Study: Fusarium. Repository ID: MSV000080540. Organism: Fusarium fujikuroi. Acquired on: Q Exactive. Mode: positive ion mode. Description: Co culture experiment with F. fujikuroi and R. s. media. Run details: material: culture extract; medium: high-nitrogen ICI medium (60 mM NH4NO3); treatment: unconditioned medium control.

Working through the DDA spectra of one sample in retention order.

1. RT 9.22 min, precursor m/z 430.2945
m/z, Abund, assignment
414.300, 1913, 
413.288, 2041, 
412.285, 5635, C26H38NO3+ (loss of H2O)
338.256, 2903, 
337.253, 10000, C24H33O+ (loss of C2H7NO3)
320.246, 1814, 
319.242, 6797, C24H31+
227.143, 6235, C16H19O+
213.164, 1952, C16H21+
209.133, 5806, C16H17+
199.148, 2206, C15H19+
159.117, 1691, C12H15+
158.081, 2756, C7H12NO3+
76.040, 4788, C2H6NO2+
Annotation: Composition C26H40NO4+; not identified further. Class: Steroids and steroid derivatives.

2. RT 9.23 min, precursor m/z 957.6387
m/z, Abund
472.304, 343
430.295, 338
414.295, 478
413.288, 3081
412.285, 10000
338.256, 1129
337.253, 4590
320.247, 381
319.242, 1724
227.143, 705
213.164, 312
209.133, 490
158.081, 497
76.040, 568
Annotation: No confident match or formula.

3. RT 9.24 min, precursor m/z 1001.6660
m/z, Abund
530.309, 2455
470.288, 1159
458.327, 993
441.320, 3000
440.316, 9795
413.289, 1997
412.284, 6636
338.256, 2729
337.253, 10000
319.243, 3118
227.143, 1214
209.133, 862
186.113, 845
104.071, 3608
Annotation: No confident match or formula.

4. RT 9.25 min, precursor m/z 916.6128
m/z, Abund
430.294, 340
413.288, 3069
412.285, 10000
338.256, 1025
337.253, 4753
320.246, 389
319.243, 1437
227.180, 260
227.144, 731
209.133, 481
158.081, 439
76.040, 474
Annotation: Not annotated.

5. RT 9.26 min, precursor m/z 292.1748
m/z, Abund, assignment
144.074, 488, 
143.071, 5747, 
134.090, 365, 
133.086, 5518, C6H13O3+
129.055, 594, C6H9O3+
115.076, 2407, C6H11O2+
111.045, 239, 
74.069, 487, 
73.066, 10000, C4H9O+
61.030, 719, C2H5O2+
55.055, 212, 
Annotation: Likely formula C13H22O6 ([M+NH4]+, ion C13H26NO6+). Class: Carboxylic acids and derivatives.

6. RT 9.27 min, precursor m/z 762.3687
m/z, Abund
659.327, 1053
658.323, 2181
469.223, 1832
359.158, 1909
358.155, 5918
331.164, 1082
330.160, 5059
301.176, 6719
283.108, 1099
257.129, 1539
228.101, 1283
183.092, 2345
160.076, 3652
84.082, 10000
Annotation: No confident match or formula.

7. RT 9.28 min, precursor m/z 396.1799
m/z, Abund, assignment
364.155, 5762, C22H22NO4+ (loss of CH4O)
336.160, 10000, C21H22NO3+ (loss of C2H4O2)
320.164, 2800, C21H22NO2+ (loss of C2H4O3)
318.149, 4775, C21H20NO2+ (loss of C2H6O3)
265.122, 2915, C18H17O2+
263.107, 6021, C18H15O2+
211.112, 3911, C15H15O+
163.076, 3496, C10H11O2+
143.071, 3340, 
117.055, 3931, C5H9O3+
115.076, 5654, C6H11O2+
105.071, 7720, C8H9+
101.061, 3733, C5H9O2+
73.066, 2988, C4H9O+
Annotation: Composition C23H26NO5+; not identified further.

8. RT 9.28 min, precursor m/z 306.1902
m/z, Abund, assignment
272.158, 1263, 
271.154, 7480, C14H23O5+ (loss of H2O + NH3)
239.037, 2607, 
221.026, 1722, 
197.081, 3171, 
155.070, 1611, C8H11O3+
143.071, 1793, 
143.034, 3118, C6H7O4+
115.076, 1832, C6H11O2+
115.039, 5996, C5H7O3+
105.071, 9546, C8H9+
101.060, 10000, C5H9O2+
73.066, 3125, C4H9O+
71.087, 3184, C5H11+
Annotation: Likely formula C14H24O6 ([M+NH4]+, ion C14H28NO6+).

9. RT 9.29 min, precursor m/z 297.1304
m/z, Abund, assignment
297.131, 10000, C13H22NaO6+ precursor
237.109, 122, C11H18NaO4+ (loss of C2H4O2)
198.083, 109, 
197.079, 1248, C8H14NaO4+
184.066, 148, 
183.063, 1599, C7H12NaO4+
155.068, 120, C6H12NaO3+
143.071, 105, 
116.079, 98, 
115.076, 2220, C6H11O2+
105.071, 726, C8H9+
101.060, 128, C5H9O2+
95.086, 156, C7H11+
73.066, 203, C4H9O+
Annotation: Likely formula C13H22O6 ([M+Na]+, ion C13H22NaO6+).

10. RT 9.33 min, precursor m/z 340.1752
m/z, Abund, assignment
305.139, 1240, C17H21O5+ (loss of H2O + NH3)
223.133, 378, 
194.118, 490, C11H16NO2+
183.065, 397, 
143.071, 706, 
121.065, 699, C8H9O+
115.076, 684, C6H11O2+
115.039, 473, C5H7O3+
111.045, 711, C6H7O2+
106.074, 905, 
105.071, 10000, C8H9+
101.061, 1058, C5H9O2+
73.066, 834, C4H9O+
71.087, 568, C5H11+
Annotation: Likely formula C17H22O6 ([M+NH4]+, ion C17H26NO6+).

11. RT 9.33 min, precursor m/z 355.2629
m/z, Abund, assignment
355.263, 10000, C24H35O2+ precursor
337.253, 684, C24H33O+ (loss of H2O)
245.154, 691, C16H21O2+
213.164, 1277, C16H21+
196.134, 669, 
181.123, 764, C11H17O2+
159.117, 781, C12H15+
147.117, 767, C11H15+
145.101, 647, C11H13+
117.055, 1172, 
107.086, 890, C8H11+
105.071, 2006, C8H9+
101.060, 860, C5H9O2+
81.071, 708, C6H9+
Annotation: Composition C24H35O2+; not identified further. Class: Steroids and steroid derivatives. May be an in-source fragment.

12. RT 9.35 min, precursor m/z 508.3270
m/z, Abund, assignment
413.288, 3079, 
412.285, 10000, C26H38NO3+ (loss of C2H8O4)
338.256, 2600, 
337.253, 9600, 
320.245, 1527, 
319.242, 5073, 
227.179, 1171, 
227.143, 3301, C16H19O+
213.164, 1790, C16H21+
209.133, 2798, C16H17+
199.149, 1284, C15H19+
158.081, 1722, C7H12NO3+
117.055, 2144, C5H9O3+
76.040, 2411, C2H6NO2+
Annotation: Likely formula C28H45NO7 ([M+H]+, ion C28H46NO7+). Class: Steroids and steroid derivatives.

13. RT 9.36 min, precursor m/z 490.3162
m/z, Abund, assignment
413.288, 2115, 
412.285, 7363, C26H38NO3+ (loss of C2H6O3)
338.256, 2115, 
337.253, 7480, C24H33O+
319.242, 4138, 
227.143, 2605, C16H19O+
213.164, 1475, C16H21+
209.133, 2253, C16H17+
209.117, 2156, C12H17O3+
173.096, 1400, C12H13O+
158.081, 2173, C7H12NO3+
135.081, 2908, C9H11O+
117.055, 10000, C5H9O3+
76.040, 2678, C2H6NO2+
Annotation: Composition C28H44NO6+; not identified further. Class: Steroids and steroid derivatives.

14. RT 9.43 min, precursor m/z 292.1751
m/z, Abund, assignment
144.074, 565, 
143.071, 6436, 
134.090, 247, 
133.086, 3862, C6H13O3+
129.055, 338, 
115.076, 1957, C6H11O2+
74.069, 453, 
73.066, 10000, C4H9O+
61.030, 205, 
55.055, 327, 
Annotation: Likely formula C13H22O6 ([M+NH4]+, ion C13H26NO6+). Class: Carboxylic acids and derivatives.

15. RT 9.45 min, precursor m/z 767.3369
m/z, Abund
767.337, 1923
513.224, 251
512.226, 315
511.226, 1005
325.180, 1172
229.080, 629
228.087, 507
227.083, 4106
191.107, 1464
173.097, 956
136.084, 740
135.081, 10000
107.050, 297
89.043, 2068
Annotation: Not annotated.

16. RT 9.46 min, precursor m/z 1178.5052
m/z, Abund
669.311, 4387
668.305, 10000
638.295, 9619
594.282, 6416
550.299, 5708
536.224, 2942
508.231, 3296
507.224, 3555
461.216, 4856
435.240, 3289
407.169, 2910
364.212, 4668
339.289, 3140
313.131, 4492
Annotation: Unassigned.

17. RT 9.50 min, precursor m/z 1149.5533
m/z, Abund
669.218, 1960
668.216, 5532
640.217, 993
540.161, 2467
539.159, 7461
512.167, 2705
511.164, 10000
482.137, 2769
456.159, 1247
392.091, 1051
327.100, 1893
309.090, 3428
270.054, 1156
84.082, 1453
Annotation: No confident match or formula.

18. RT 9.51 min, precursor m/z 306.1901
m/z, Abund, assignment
272.157, 673, 
271.154, 3638, C14H23O5+ (loss of H2O + NH3)
254.145, 822, 
147.029, 624, C5H7O5+
143.071, 688, 
129.019, 1218, C5H5O4+
115.076, 536, C6H11O2+
106.074, 1031, 
105.071, 10000, C8H9+
101.060, 4272, C5H9O2+
101.024, 1116, C4H5O3+
73.066, 2905, C4H9O+
72.090, 473, 
71.087, 7510, C5H11+
Annotation: Likely formula C14H24O6 ([M+NH4]+, ion C14H28NO6+).

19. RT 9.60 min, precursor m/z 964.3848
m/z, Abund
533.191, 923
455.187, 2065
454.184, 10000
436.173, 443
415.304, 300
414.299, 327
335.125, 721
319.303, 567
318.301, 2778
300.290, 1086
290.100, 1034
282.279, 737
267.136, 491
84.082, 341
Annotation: Not annotated.

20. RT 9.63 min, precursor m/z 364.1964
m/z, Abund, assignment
334.144, 1127, 
306.149, 1414, 
264.111, 640, 
263.107, 3271, 
241.071, 573, 
187.097, 1129, C9H15O4+
144.074, 779, 
143.071, 10000, 
117.055, 2175, C5H9O3+
115.076, 4458, C6H11O2+
105.071, 1436, C8H9+
101.060, 926, C5H9O2+
73.066, 1221, C4H9O+
71.087, 635, C5H11+
Annotation: Likely formula C16H26O8 ([M+NH4]+, ion C16H30NO8+).

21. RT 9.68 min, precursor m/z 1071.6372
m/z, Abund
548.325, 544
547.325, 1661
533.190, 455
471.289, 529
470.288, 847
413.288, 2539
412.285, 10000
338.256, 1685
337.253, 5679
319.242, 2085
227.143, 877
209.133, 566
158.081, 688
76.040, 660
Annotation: Unknown.

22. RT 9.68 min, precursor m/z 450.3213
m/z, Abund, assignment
415.304, 3499, 
414.300, 10000, C26H40NO3+ (loss of 2 H2O)
340.272, 1702, 
339.269, 6919, C24H35O+
322.262, 1216, 
321.258, 3774, C24H33+
229.159, 1287, C16H21O+
215.180, 2054, C16H23+
211.149, 1125, C16H19+
175.124, 2666, 
161.133, 1211, C12H17+
158.081, 2031, C7H12NO3+
135.117, 1472, C10H15+
76.040, 3926, C2H6NO2+
Annotation: [M+H]+ of C26H43NO5. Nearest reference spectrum Glycoursodeoxycholic acid, CC(CCC(=O)NCC(=O)O)C1CCC2C3C(O)CC4CC(O)CCC4(C)C3CCC12C; the fit is partial, so an isomer is as likely. Ambiguous: glycodeoxycholic acid (CC(CCC(=O)NCC(=O)O)C1CCC2C3CCC4CC(O)CCC4(C)C3CC(O)C12C) fits too. Belongs to Lipids and lipid-like molecules / Steroids and steroid derivatives.

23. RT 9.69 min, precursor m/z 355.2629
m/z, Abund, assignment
355.263, 10000, C24H35O2+ precursor
319.154, 1272, 
223.133, 2339, 
213.164, 1422, C16H21+
181.123, 2064, C11H17O2+
159.065, 1514, 
117.055, 4597, 
115.076, 2074, C6H11O2+
109.065, 2000, C7H9O+
107.086, 1274, C8H11+
105.071, 9067, C8H9+
101.060, 2825, C5H9O2+
81.071, 1246, C6H9+
73.066, 1608, C4H9O+
Annotation: Composition C24H35O2+; not identified further. May be an in-source fragment.

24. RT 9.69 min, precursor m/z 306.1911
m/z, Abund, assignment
271.154, 1775, C14H23O5+ (loss of H2O + NH3)
199.097, 520, 
183.066, 629, 
155.070, 1653, C8H11O3+
143.071, 437, 
141.091, 1072, C8H13O2+
117.055, 785, C5H9O3+
115.039, 892, C5H7O3+
106.074, 1025, 
105.071, 10000, C8H9+
101.060, 2096, C5H9O2+
101.024, 676, C4H5O3+
73.066, 830, C4H9O+
71.087, 1625, C5H11+
Annotation: Likely formula C14H24O6 ([M+NH4]+, ion C14H28NO6+).

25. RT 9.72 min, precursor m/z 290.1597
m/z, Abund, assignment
185.118, 350, 
171.065, 651, C8H11O4+
143.071, 1976, 
133.086, 945, C6H13O3+
130.058, 498, 
129.055, 7422, C6H9O3+
117.055, 1021, C5H9O3+
115.076, 10000, C6H11O2+
111.045, 2751, C6H7O2+
105.071, 627, C8H9+
101.060, 936, C5H9O2+
97.102, 426, C7H13+
73.066, 2487, C4H9O+
57.071, 488, 
Annotation: Likely formula C13H20O6 ([M+NH4]+, ion C13H24NO6+).

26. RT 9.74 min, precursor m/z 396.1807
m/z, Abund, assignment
364.155, 2152, C22H22NO4+ (loss of CH4O)
336.160, 3742, C21H22NO3+ (loss of C2H4O2)
318.149, 3102, C21H20NO2+ (loss of C2H6O3)
268.264, 2243, 
263.106, 7437, C18H15O2+
253.195, 2461, 
211.112, 1949, C15H15O+
143.071, 6315, 
135.081, 2260, C9H11O+
117.055, 2969, C5H9O3+
115.076, 5102, C6H11O2+
105.071, 10000, C8H9+
101.060, 2616, C5H9O2+
73.066, 2996, C4H9O+
Annotation: Composition C23H26NO5+; not identified further.

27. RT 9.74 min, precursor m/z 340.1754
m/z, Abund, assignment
305.140, 522, C17H21O5+ (loss of H2O + NH3)
183.066, 2163, C9H11O4+
181.086, 1484, C10H13O3+
159.065, 464, C7H11O4+
155.070, 2057, C8H11O3+
143.071, 457, 
121.065, 1053, C8H9O+
117.055, 1163, C5H9O3+
115.076, 553, C6H11O2+
106.074, 842, 
105.071, 10000, C8H9+
101.060, 1664, C5H9O2+
73.066, 972, C4H9O+
71.087, 1388, C5H11+
Annotation: Likely formula C17H22O6 ([M+NH4]+, ion C17H26NO6+).

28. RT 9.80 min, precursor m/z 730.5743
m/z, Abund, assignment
392.292, 1472, C20H43NO4P+
367.320, 2810, C23H43O3+
340.293, 2480, 
339.290, 10000, C21H39O3+
294.316, 1283, C20H40N+
135.118, 1462, C10H15+
121.102, 1565, C9H13+
109.102, 1439, C8H13+
97.102, 1779, C7H13+
95.086, 2778, C7H11+
83.086, 2389, C6H11+
81.071, 2097, C6H9+
69.071, 2147, C5H9+
67.055, 1666, C5H7+
Annotation: Composition C41H81NO7P+; not identified further. Class: Glycerophospholipids.

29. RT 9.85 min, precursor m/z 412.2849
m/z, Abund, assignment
412.284, 6372, C26H38NO3+ precursor
338.255, 2837, 
337.253, 10000, C24H33O+ (loss of C2H5NO2)
336.160, 3635, 
319.242, 6118, C24H31+ (loss of C2H7NO3)
227.143, 4514, C16H19O+
213.164, 3167, C16H21+
211.112, 6084, C15H15O+
209.133, 4329, C16H17+
158.081, 4580, C7H12NO3+
117.055, 4680, C5H9O3+
115.076, 4158, C6H11O2+
105.071, 8252, C8H9+
76.040, 6099, C2H6NO2+
Annotation: Composition C26H38NO3+; not identified further. This ion alone may not settle the call.

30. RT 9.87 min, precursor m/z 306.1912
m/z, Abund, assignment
272.157, 1414, 
271.154, 8931, C14H23O5+ (loss of H2O + NH3)
178.033, 2213, 
159.065, 3755, C7H11O4+
155.071, 1426, C8H11O3+
143.071, 2515, 
141.091, 2250, C8H13O2+
129.019, 1750, C5H5O4+
115.039, 1597, C5H7O3+
105.071, 6567, C8H9+
101.060, 10000, C5H9O2+
101.024, 2118, C4H5O3+
73.066, 3459, C4H9O+
71.087, 9478, C5H11+
Annotation: Likely formula C14H24O6 ([M+NH4]+, ion C14H28NO6+).

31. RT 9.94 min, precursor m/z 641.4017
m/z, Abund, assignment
529.335, 2537, 
528.332, 7329, C31H46NO6+
511.325, 2659, 
510.321, 6533, C31H44NO5+
468.311, 1320, C26H44O7+•
394.274, 1978, C23H38O5+•
338.256, 2101, 
337.253, 7681, C24H33O+
319.242, 3066, C24H31+
213.164, 939, C16H21+
209.133, 1035, C16H17+
192.087, 1874, C7H14NO5+
174.076, 2343, C7H12NO4+
117.055, 10000, C5H9O3+
Annotation: Likely formula C33H53NO10 ([M+NH4]+, ion C33H57N2O10+).

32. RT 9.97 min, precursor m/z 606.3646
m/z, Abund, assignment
554.348, 1442, 
466.333, 1638, C30H44NO3+
412.284, 4634, C26H38NO3+
337.253, 10000, C24H33O+
319.242, 5127, C24H31+
227.143, 2542, C16H19O+
213.164, 1461, C16H21+
209.134, 2539, C16H17+
173.096, 1724, C12H13O+
143.071, 2277, 
135.081, 2125, C9H11O+
117.055, 4038, C5H9O3+
115.076, 2065, C6H11O2+
76.040, 1686, C2H6NO2+
Annotation: Composition C33H52NO9+; not identified further. Class: Steroids and steroid derivatives.

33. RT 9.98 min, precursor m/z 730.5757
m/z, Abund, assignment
392.293, 1912, C20H43NO4P+
367.321, 3013, C23H43O3+
340.293, 2236, 
339.290, 10000, C21H39O3+
294.316, 1337, C20H40N+
135.117, 1387, C10H15+
121.102, 1581, C9H13+
109.102, 1633, C8H13+
97.102, 2023, C7H13+
95.086, 2720, C7H11+
83.086, 2266, C6H11+
81.071, 2183, C6H9+
69.071, 2351, C5H9+
67.055, 1554, C5H7+
Annotation: Composition C41H81NO7P+; not identified further. Class: Glycerophospholipids.
